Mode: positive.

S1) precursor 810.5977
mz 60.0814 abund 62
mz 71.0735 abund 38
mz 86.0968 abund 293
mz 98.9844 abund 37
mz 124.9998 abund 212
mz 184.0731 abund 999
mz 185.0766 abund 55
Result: Assigned ions: 184.0731 C5H15NO4P+, 124.9998 C2H6O4P+, 86.0968 C5H12N+, 60.0814 C3H10N+. Lipid: PC 38:4 (C46H84NO8P, [M+H]+). RT 239 s.

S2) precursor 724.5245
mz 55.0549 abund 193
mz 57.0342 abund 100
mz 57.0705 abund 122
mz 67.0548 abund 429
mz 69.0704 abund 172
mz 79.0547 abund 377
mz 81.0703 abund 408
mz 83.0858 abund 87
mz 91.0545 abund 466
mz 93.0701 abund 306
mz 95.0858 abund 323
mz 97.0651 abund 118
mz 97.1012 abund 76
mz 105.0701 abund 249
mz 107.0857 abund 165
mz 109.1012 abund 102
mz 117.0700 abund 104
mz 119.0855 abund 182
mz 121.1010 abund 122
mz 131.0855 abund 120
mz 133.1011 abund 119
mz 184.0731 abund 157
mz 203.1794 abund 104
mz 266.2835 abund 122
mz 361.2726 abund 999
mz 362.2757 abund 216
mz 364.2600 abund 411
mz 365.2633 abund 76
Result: Fragment formulas: 361.2726 C23H37O3+, 91.0545 C7H7+. The ion is C41H75NO7P+. Class: Glycerophospholipids. RT 240 s.

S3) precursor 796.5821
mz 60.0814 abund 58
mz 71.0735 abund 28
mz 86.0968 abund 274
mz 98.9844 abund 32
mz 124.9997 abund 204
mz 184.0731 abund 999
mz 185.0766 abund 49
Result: The ion is C45H83NO8P+. Class: Glycerophospholipids. RT 240 s.

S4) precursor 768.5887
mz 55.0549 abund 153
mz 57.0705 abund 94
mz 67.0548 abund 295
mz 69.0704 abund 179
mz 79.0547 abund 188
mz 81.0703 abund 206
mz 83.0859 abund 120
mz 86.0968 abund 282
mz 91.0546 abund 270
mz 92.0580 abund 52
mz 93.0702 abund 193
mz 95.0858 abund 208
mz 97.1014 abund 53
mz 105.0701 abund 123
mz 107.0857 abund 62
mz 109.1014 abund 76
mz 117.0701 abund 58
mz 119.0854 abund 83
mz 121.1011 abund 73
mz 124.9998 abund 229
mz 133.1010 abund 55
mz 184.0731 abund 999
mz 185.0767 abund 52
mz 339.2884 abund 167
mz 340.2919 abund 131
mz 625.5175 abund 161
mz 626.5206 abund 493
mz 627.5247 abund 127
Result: Peaks explained: 184.0731 C5H15NO4P+, 86.0968 C5H12N+, 67.0548 C5H7+. Lipid: PC O-36:4 (C44H82NO7P, [M+H]+). RT 240 s.

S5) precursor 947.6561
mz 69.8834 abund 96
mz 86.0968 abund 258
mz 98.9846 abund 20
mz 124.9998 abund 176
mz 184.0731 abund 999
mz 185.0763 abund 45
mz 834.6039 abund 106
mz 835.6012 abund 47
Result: No confident match or formula. RT 241 s.

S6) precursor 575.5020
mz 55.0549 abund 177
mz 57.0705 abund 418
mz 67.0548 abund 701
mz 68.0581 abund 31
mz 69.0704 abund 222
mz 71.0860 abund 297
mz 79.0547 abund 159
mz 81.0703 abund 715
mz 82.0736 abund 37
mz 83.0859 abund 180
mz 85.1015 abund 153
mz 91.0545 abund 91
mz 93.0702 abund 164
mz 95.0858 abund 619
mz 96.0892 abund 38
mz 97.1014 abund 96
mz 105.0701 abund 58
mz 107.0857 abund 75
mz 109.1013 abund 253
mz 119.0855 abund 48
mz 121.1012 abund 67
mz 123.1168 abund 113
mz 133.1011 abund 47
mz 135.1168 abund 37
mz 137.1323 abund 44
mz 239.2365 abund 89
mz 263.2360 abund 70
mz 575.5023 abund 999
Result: Main product ions: 81.0703 C6H9+, 67.0548 C5H7+. The ion is C37H67O4+. Class: Glycerolipids. RT 242 s.

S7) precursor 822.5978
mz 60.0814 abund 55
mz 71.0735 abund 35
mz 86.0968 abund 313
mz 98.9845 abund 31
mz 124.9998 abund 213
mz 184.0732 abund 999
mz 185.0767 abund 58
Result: Main product ions: 184.0732 C5H15NO4P+, 124.9998 C2H6O4P+, 86.0968 C5H12N+, 60.0814 C3H10N+. The ion is C47H85NO8P+. Class: Glycerophospholipids. RT 244 s.

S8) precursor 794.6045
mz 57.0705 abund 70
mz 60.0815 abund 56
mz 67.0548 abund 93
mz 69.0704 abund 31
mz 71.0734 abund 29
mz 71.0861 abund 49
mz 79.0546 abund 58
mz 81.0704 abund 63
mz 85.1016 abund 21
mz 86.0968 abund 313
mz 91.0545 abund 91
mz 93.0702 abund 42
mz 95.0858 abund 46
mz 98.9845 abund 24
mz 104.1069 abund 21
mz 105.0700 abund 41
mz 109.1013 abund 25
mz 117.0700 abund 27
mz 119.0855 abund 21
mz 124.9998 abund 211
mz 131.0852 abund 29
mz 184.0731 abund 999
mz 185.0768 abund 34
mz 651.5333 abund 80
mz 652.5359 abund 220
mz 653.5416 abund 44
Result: Assigned ions: 184.0731 C5H15NO4P+, 86.0968 C5H12N+. Lipid: PC O-38:5 (C46H84NO7P, [M+H]+). RT 244 s.

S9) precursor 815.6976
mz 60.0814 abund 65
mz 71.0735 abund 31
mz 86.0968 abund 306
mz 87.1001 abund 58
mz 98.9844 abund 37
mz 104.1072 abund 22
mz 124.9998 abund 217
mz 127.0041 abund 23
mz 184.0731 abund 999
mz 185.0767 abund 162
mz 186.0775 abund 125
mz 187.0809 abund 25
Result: Fragment formulas: 184.0731 C5H15NO4P+, 124.9998 C2H6O4P+, 86.0968 C5H12N+. Level 3: SM 42:1;O2 | C47H95N2O6P | [M+H]+. RT 245 s.

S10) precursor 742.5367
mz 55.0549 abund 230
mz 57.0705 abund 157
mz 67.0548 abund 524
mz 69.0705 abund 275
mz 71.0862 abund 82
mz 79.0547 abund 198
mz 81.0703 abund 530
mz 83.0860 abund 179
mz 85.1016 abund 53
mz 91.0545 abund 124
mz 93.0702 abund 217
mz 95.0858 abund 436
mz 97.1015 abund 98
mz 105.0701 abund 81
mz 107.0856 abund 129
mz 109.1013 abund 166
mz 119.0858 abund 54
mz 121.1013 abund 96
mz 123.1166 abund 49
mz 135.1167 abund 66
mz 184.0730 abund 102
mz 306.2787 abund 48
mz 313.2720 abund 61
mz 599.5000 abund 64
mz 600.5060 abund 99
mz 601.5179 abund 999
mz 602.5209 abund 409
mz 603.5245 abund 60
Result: Peaks explained: 601.5179 C39H69O4+, 95.0858 C7H11+, 81.0703 C6H9+, 69.0705 C5H9+, 67.0548 C5H7+, 55.0549 C4H7+. The ion is C41H77NO8P+. Class: Glycerophospholipids. RT 246 s.

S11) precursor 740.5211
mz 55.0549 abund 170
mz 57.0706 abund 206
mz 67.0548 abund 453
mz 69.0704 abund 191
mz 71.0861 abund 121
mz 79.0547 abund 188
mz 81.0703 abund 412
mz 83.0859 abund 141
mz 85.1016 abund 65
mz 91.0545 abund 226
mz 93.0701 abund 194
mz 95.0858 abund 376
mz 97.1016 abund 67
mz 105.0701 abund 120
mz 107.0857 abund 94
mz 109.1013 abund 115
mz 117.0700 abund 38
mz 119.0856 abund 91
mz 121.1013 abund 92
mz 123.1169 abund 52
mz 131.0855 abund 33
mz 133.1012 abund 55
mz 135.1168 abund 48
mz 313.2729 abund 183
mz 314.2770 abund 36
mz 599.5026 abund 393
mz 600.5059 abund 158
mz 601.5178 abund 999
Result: Assigned ions: 601.5178 C39H69O4+, 81.0703 C6H9+, 67.0548 C5H7+. [M+H]+ of PE 36:4, C41H74NO8P (rule-based lipid annotation). RT 246 s.

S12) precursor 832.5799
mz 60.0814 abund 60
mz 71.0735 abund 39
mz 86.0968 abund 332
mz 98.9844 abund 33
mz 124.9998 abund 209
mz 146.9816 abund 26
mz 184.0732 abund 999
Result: The ion is C46H84NNaO8P+. Class: Glycerophospholipids. Another ion of the same compound would help confirm this. RT 248 s.

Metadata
Source: Mus musculus
Instrument: Q Exactive Plus
Material: liver
Health: acute Chagas disease
Strain: C3H/HeJ
Treatment: infected, benznidazole
Method: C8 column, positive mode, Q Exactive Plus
Time: 17 days after infection
Dataset: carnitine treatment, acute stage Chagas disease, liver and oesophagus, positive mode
